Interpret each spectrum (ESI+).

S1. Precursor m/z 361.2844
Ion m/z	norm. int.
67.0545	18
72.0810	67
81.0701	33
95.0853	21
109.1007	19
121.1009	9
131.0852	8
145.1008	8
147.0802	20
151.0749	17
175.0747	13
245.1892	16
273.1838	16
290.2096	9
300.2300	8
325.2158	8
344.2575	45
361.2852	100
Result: Best ion formula, uncertain: C22H37N2O2+. Observed at 277 s.
Peak assignments: 67.0545: C5H7+ | 72.0810: C4H10N+ | 81.0701: C6H9+ | 95.0853: C7H11+ | 109.1007: C8H13+ | 121.1009: C9H13+ | 131.0852: C10H11+ | 145.1008: C11H13+ | 147.0802: C10H11O+ | 151.0749: C9H11O2+ | 175.0747: C11H11O2+ (C11H26N2 lost) | 245.1892: C17H25O+ (C5H12N2O lost) | 273.1838: C18H25O2+ (C4H12N2 lost) | 344.2575: C22H34NO2+ (NH3 lost) | 361.2852: precursor

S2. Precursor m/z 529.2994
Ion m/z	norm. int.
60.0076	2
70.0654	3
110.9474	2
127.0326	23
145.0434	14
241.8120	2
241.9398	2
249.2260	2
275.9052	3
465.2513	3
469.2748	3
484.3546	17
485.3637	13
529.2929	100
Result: Unassigned. Observed at 276 s.

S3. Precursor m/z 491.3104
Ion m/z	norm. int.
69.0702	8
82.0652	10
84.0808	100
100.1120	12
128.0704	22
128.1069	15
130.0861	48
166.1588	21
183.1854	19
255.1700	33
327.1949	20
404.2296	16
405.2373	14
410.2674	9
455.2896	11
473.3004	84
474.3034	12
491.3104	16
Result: Best ion formula, uncertain: C27H43N2O6+. Observed at 278 s.
Peak assignments: 69.0702: C5H9+ | 82.0652: C5H8N+ | 84.0808: C5H10N+ | 100.1120: C6H14N+ | 128.0704: C6H10NO2+ | 128.1069: C7H14NO+ | 130.0861: C6H12NO2+ | 166.1588: C11H20N+ | 183.1854: C11H23N2+ | 255.1700: C13H23N2O3+ | 327.1949: C21H27O3+ (C6H16N2O3 lost) | 404.2296: C22H32N2O5+• | 405.2373: C22H33N2O5+ (C5H10O lost) | 410.2674: C26H36NO3+ (CH7NO3 lost) | 455.2896: C27H39N2O4+ (2 H2O lost) | 473.3004: C27H41N2O5+ (H2O lost) | 491.3104: precursor

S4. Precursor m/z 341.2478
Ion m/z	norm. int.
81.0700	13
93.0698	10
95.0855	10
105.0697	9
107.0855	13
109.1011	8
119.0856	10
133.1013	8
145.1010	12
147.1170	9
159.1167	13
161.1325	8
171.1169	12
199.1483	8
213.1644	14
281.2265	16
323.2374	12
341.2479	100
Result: Composition C23H33O2+; not identified further. Likely class: Steroids and steroid derivatives. Observed at 275 s.
Peak assignments: 81.0700: C6H9+ | 93.0698: C7H9+ | 95.0855: C7H11+ | 105.0697: C8H9+ | 107.0855: C8H11+ | 109.1011: C8H13+ | 119.0856: C9H11+ | 133.1013: C10H13+ | 145.1010: C11H13+ (C12H20O2 lost) | 147.1170: C11H15+ (C12H18O2 lost) | 159.1167: C12H15+ (C11H18O2 lost) | 161.1325: C12H17+ (C11H16O2 lost) | 171.1169: C13H15+ (C10H18O2 lost) | 199.1483: C15H19+ (C8H14O2 lost) | 213.1644: C16H21+ (C7H12O2 lost) | 281.2265: C21H29+ (C2H4O2 lost) | 323.2374: C23H31O+ (H2O lost) | 341.2479: precursor

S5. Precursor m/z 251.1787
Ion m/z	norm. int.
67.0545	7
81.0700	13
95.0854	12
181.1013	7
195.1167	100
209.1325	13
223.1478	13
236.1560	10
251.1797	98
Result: Composition C19H23+; not identified further. Observed at 277 s.
Peak assignments: 67.0545: C5H7+ (C14H16 lost) | 81.0700: C6H9+ (C13H14 lost) | 95.0854: C7H11+ (C12H12 lost) | 181.1013: C14H13+ (C5H10 lost) | 195.1167: C15H15+ (C4H8 lost) | 209.1325: C16H17+ (C3H6 lost) | 223.1478: C17H19+ (C2H4 lost) | 236.1560: C18H20+• | 251.1797: precursor

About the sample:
Sample origin: Mus musculus
Instrument: Q Exactive
Latitude and longitude as deposited: 42.06 N, 87.67 W
Treatment: MV
Extract: methanol-water (1:1)
Material: stool
Sleep: sleep deprivation
Strain: C57BL/6N
Method: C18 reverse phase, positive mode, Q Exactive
Time: pre sleep deprivation
Dataset: ONR Primary - Stool
MassIVE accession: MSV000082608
